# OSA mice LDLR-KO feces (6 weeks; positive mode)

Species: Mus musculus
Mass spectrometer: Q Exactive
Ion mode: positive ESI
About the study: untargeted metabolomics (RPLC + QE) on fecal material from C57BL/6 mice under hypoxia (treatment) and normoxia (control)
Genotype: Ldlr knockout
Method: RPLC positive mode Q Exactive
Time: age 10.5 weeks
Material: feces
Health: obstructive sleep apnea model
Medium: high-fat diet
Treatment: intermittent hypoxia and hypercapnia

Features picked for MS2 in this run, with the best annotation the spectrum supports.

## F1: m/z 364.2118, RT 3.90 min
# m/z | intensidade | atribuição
81.0699 | 3 | 
189.0912 | 4 | 
203.1075 | 3 | 
227.1066 | 8 | 
237.1635 | 33 | C18H21+
238.1670 | 8 | 
283.1685 | 100 | C19H23O2+
284.1719 | 27 | 
329.1742 | 34 | C20H25O4+
330.1772 | 8 | 
Result: Ion C20H30NO5+, likely [M+NH4]+ of C20H26O5; structure open. Likely class: Prenol lipids.
Candidates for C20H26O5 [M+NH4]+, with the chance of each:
  CC(C(=O)O)c1ccc2c(c1)C(O)CC1C(C)(C(=O)O)CCCC21C (in silico): 8%
  CC(CO)c1ccc2c(c1)C(=O)CC1C(C)(C(=O)O)CCC(O)C21C: 5%
  other: 87%

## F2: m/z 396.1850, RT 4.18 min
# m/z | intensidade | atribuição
81.0700 | 40 | C6H9+
91.0542 | 41 | C7H7+
93.0700 | 37 | C7H9+
126.0221 | 100 | C2H8NO3S+
131.0856 | 51 | C10H11+
145.1014 | 54 | C11H13+
148.0040 | 64 | 
157.1012 | 36 | C12H13+
225.1637 | 57 | C17H21+
396.1809 | 37 | C20H30NO5S+ (precursor)
Result: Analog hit: Taurocholic acid | CC(CCC(=O)NCCS(=O)(=O)O)C1CCC2C3C(O)CC4CC(O)CCC4(C)C3CC(O)C12C | [M+H-2H2O]+ | delta -84.0939 | -C6H12. That gives C20H30NO5S+. The scaffold is a hypothesis.

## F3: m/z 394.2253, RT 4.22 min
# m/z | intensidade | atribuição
81.0701 | 14 | C6H9+
95.0855 | 14 | C7H11+
126.0221 | 100 | C2H8NO3S+
222.2216 | 11 | C15H28N+
268.2266 | 25 | C16H30NO2+
357.2704 | 13 | 
358.2046 | 84 | C18H32NO4S+
359.2079 | 24 | 
376.2152 | 41 | C18H34NO5S+
377.2194 | 11 | 
Result: Ion C18H36NO6S+, likely [M+H]+ of C18H35NO6S; structure open.
Candidates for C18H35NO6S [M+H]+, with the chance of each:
  O=C(O)CCCCCCCCCCCCCCC(=O)NCCS(=O)(=O)O (in silico): 19%
  other: 81%
